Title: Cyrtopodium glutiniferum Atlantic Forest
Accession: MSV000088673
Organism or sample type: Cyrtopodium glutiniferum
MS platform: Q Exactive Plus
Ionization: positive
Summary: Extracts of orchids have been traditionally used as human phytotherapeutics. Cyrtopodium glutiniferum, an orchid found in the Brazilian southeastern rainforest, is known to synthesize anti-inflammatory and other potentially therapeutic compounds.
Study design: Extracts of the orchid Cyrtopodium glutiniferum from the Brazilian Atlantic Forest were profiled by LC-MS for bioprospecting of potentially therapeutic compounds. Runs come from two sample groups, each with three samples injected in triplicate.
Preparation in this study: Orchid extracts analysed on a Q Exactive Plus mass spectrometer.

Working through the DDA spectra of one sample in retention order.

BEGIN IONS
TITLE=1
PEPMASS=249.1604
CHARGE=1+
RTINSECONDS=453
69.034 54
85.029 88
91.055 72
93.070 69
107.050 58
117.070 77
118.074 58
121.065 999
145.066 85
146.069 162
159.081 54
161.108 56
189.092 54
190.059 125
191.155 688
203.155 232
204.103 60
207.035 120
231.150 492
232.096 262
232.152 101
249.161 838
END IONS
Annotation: Ion formula C14H21N2O2+; adduct and structure open.
Peak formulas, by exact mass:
- 69.034 = C4H5O+ loss of C10H16N2O
- 85.029 = C4H5O2+ loss of C10H16N2
- 91.055 = C7H7+ loss of C7H14N2O2
- 93.070 = C7H9+ loss of C7H12N2O2
- 107.050 = C7H7O+ loss of C7H14N2O
- 117.070 = C9H9+ loss of C5H12N2O2
- 121.065 = C8H9O+ loss of C6H12N2O
- 145.066 = C10H9O+ loss of C4H12N2O
- 159.081 = C11H11O+ loss of C3H10N2O
- 161.108 = C10H13N2+ loss of C4H8O2
- 189.092 = C12H13O2+ loss of C2H8N2
- 191.155 = C12H19N2+ loss of C2H2O2
- 203.155 = C13H19N2+ loss of CH2O2
- 204.103 = C12H14NO2+ loss of C2H7N
- 231.150 = C14H19N2O+ loss of H2O
- 249.161 = C14H21N2O2+ precursor

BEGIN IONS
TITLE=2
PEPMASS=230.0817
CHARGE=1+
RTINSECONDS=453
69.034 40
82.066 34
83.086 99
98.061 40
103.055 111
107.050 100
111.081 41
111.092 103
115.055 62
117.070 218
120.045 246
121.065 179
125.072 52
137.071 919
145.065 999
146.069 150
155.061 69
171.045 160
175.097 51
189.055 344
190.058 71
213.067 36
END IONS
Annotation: Ion formula C13H12NO3+; adduct and structure open. This ion alone may not settle the call.
Peak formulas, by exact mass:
- 69.034 = C4H5O+ loss of C9H7NO2
- 98.061 = C5H8NO+ loss of C8H4O2
- 103.055 = C8H7+ loss of C5H5NO3
- 107.050 = C7H7O+ loss of C6H5NO2
- 115.055 = C9H7+ loss of C4H5NO3
- 117.070 = C9H9+ loss of C4H3NO3
- 120.045 = C7H6NO+ loss of C6H6O2
- 121.065 = C8H9O+ loss of C5H3NO2
- 145.065 = C10H9O+ loss of C3H3NO2
- 171.045 = C11H7O2+ loss of C2H5NO
- 189.055 = C11H9O3+ loss of C2H3N

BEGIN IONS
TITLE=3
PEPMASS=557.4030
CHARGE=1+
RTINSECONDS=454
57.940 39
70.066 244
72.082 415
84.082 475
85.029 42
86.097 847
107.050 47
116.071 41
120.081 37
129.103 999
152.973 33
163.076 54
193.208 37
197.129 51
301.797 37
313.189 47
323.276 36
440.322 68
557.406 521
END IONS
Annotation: Ion C27H53N6O6+, likely [M+H]+ of C27H52N6O6; structure open.
Peak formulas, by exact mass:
- 70.066 = C4H8N+
- 72.082 = C4H10N+
- 84.082 = C5H10N+
- 85.029 = C4H5O2+
- 86.097 = C5H12N+
- 107.050 = C7H7O+
- 116.071 = C5H10NO2+
- 129.103 = C6H13N2O+
- 163.076 = C10H11O2+
- 197.129 = C10H17N2O2+
- 313.189 = C14H25N4O4+
- 557.406 = C27H53N6O6+ precursor

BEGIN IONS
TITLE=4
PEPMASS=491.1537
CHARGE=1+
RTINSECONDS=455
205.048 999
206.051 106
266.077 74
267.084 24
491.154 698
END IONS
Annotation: Ion C22H28NaO11+, likely [M+Na]+ of C22H28O11; structure open.
Peak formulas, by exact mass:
- 205.048 = C9H10NaO4+
- 491.154 = C22H28NaO11+ precursor
Ranked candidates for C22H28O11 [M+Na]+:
- 0.19 COc1cc(C(=O)C(CO)Oc2c(OC)cc(C(O)C(O)CO)cc2OC)cc(OC)c1O (in silico)
- 0.81 not listed

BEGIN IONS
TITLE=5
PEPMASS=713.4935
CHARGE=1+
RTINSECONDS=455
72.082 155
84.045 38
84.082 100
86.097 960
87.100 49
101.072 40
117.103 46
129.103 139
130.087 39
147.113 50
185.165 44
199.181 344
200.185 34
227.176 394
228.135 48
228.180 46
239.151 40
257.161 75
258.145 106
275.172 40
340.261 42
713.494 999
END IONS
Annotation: Ion formula C34H65N8O8+; adduct and structure open. Class: Carboxylic acids and derivatives.
Peak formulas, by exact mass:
- 72.082 = C4H10N+
- 84.082 = C5H10N+
- 86.097 = C5H12N+
- 101.072 = C4H9N2O+
- 117.103 = C5H13N2O+
- 129.103 = C6H13N2O+
- 130.087 = C6H12NO2+
- 147.113 = C6H15N2O2+
- 185.165 = C10H21N2O+
- 199.181 = C11H23N2O+
- 227.176 = C12H23N2O2+
- 228.135 = C10H18N3O3+
- 239.151 = C11H19N4O2+
- 257.161 = C11H21N4O3+
- 258.145 = C9H18N6O3+•
- 340.261 = C18H34N3O3+
- 713.494 = C34H65N8O8+ precursor

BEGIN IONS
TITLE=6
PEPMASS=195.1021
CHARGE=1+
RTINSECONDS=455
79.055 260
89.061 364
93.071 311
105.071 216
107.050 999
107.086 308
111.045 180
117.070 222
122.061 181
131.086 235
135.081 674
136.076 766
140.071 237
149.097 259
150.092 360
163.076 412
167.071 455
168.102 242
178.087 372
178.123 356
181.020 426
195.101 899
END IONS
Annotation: Ion formula C11H15O3+; adduct and structure open.
Peak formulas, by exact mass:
- 79.055 = C6H7+ loss of C5H8O3
- 93.071 = C7H9+ loss of C4H6O3
- 105.071 = C8H9+ loss of C3H6O3
- 107.050 = C7H7O+ loss of C4H8O2
- 107.086 = C8H11+ loss of C3H4O3
- 111.045 = C6H7O2+ loss of C5H8O
- 117.070 = C9H9+ loss of C2H6O3
- 131.086 = C10H11+ loss of CH2O2 + H2O
- 135.081 = C9H11O+ loss of C2H4O2
- 149.097 = C10H13O+ loss of CH2O2
- 163.076 = C10H11O2+ loss of CH4O
- 167.071 = C9H11O3+ loss of C2H4
- 195.101 = C11H15O3+ precursor
Ranked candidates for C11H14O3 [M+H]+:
- 0.15 COC(=O)C1=CC(=O)C2CCCCC12
- 0.13 COC(=O)C1CC(=O)C=C2CCCC21
- 0.72 not listed

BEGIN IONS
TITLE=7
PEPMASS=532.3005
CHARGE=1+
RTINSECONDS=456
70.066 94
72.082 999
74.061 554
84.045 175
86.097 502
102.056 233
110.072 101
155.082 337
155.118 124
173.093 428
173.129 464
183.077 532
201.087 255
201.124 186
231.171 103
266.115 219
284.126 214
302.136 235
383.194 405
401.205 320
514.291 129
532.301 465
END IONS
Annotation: Ion C23H42N5O9+, likely [M+H]+ of C23H41N5O9; structure open. Class: Carboxylic acids and derivatives.
Peak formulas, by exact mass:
- 70.066 = C4H8N+
- 72.082 = C4H10N+
- 74.061 = C3H8NO+
- 84.045 = C4H6NO+
- 86.097 = C5H12N+
- 102.056 = C4H8NO2+
- 110.072 = C5H8N3+
- 155.082 = C7H11N2O2+
- 155.118 = C8H15N2O+
- 173.093 = C7H13N2O3+
- 173.129 = C8H17N2O2+
- 183.077 = C8H11N2O3+
- 201.087 = C8H13N2O4+
- 201.124 = C9H17N2O3+
- 231.171 = C11H23N2O3+
- 266.115 = C12H16N3O4+
- 284.126 = C12H18N3O5+
- 302.136 = C12H20N3O6+
- 383.194 = C17H27N4O6+ loss of C6H15NO3
- 401.205 = C17H29N4O7+ loss of C6H13NO2
- 514.291 = C23H40N5O8+ loss of H2O
- 532.301 = C23H42N5O9+ precursor

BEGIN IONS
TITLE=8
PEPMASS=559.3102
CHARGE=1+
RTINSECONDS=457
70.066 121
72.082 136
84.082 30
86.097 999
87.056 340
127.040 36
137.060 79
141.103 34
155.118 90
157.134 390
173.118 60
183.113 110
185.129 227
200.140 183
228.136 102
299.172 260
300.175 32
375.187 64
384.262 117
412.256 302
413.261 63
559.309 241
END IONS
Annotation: Ion C24H43N6O9+, likely [M+H]+ of C24H42N6O9; structure open.
Peak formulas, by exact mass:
- 70.066 = C4H8N+
- 72.082 = C4H10N+
- 86.097 = C5H12N+
- 87.056 = C3H7N2O+
- 137.060 = C8H9O2+
- 155.118 = C8H15N2O+
- 157.134 = C8H17N2O+
- 173.118 = C9H17O3+
- 183.113 = C9H15N2O2+
- 185.129 = C9H17N2O2+
- 200.140 = C9H18N3O2+
- 228.136 = C10H18N3O3+
- 412.256 = C18H38NO9+ loss of C6H5N5
- 559.309 = C24H43N6O9+ precursor

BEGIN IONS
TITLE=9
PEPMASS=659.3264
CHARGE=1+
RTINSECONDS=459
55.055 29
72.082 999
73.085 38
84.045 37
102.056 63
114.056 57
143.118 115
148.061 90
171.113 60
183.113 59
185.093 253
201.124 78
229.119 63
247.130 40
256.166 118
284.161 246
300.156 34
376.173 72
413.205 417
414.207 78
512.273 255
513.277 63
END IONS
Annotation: Ion C28H47N6O12+, likely [M+H]+ of C28H46N6O12; structure open. Class: Carboxylic acids and derivatives.
Peak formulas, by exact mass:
- 72.082 = C4H10N+
- 102.056 = C4H8NO2+
- 114.056 = C5H8NO2+
- 143.118 = C7H15N2O+
- 148.061 = C5H10NO4+
- 171.113 = C8H15N2O2+
- 183.113 = C9H15N2O2+
- 185.093 = C8H13N2O3+
- 201.124 = C9H17N2O3+
- 229.119 = C10H17N2O4+
- 247.130 = C10H19N2O5+
- 256.166 = C12H22N3O3+
- 284.161 = C13H22N3O4+
Ranked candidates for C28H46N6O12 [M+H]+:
- 0.12 CC(=O)NC(C)C(=O)NC(C)C(=O)NC(C(=O)NC(CCC(=O)O)C(=O)NC(C(=O)NC(CCC(=O)O)C(=O)O)C(C)C)C(C)C (in silico)
- 0.88 not listed

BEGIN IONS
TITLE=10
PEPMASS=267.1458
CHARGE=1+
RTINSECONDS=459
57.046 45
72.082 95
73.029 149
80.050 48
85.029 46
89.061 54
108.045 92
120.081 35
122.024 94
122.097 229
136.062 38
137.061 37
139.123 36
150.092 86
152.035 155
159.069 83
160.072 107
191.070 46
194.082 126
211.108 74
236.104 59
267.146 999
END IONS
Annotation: Formula C12H18N4O3 ([M+H]+), rings plus double bonds: 6. No structure assigned.
Peak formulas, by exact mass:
- 57.046 = C2H5N2+
- 72.082 = C4H10N+ loss of C8H9N3O3
- 73.029 = C3H5O2+ loss of C9H14N4O
- 80.050 = C5H6N+ loss of C7H13N3O3
- 85.029 = C4H5O2+ loss of C8H14N4O
- 108.045 = C6H6NO+ loss of C6H13N3O2
- 120.081 = C8H10N+ loss of C4H9N3O3
- 122.024 = C6H4NO2+ loss of C6H15N3O
- 122.097 = C8H12N+ loss of C4H7N3O3
- 137.061 = C8H9O2+ loss of C4H10N4O
- 139.123 = C8H15N2+ loss of C4H4N2O3
- 150.092 = C9H12NO+ loss of C3H7N3O2
- 152.035 = C7H6NO3+ loss of C5H13N3
- 159.069 = C10H9NO+•
- 160.072 = C5H10N3O3+ loss of C7H9N
- 191.070 = C9H9N3O2+•
- 194.082 = C10H12NO3+ loss of C2H7N3
- 211.108 = C10H15N2O3+ loss of C2H4N2
- 236.104 = C11H14N3O3+ loss of CH5N
- 267.146 = C12H19N4O3+ precursor

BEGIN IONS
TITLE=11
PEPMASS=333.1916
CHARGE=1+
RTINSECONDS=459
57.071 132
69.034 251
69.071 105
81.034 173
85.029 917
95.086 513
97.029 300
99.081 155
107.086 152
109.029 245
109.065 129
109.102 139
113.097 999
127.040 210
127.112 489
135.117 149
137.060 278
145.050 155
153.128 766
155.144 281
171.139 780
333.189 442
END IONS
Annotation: Ion formula C16H29O7+; adduct and structure open.
Peak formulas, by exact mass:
- 57.071 = C4H9+
- 69.034 = C4H5O+
- 69.071 = C5H9+
- 81.034 = C5H5O+
- 85.029 = C4H5O2+
- 95.086 = C7H11+
- 97.029 = C5H5O2+
- 99.081 = C6H11O+
- 107.086 = C8H11+
- 109.029 = C6H5O2+
- 109.065 = C7H9O+
- 109.102 = C8H13+
- 113.097 = C7H13O+
- 127.040 = C6H7O3+
- 127.112 = C8H15O+
- 135.117 = C10H15+ loss of C6H14O7
- 137.060 = C8H9O2+ loss of C8H20O5
- 145.050 = C6H9O4+ loss of C10H20O3
- 153.128 = C10H17O+ loss of C6H12O6
- 155.144 = C10H19O+ loss of C6H10O6
- 171.139 = C10H19O2+ loss of C6H10O5
- 333.189 = C16H29O7+ precursor

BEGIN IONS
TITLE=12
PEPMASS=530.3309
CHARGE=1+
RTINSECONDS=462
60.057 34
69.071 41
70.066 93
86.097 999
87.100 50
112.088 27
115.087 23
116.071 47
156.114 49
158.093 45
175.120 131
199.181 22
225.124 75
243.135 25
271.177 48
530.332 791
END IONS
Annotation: Ion formula C23H44N7O7+; adduct and structure open.
Peak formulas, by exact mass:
- 69.071 = C5H9+
- 70.066 = C4H8N+
- 86.097 = C5H12N+
- 116.071 = C5H10NO2+
- 156.114 = C7H14N3O+
- 158.093 = C6H12N3O2+
- 175.120 = C6H15N4O2+
- 225.124 = C11H17N2O3+
- 271.177 = C12H23N4O3+
- 530.332 = C23H44N7O7+ precursor
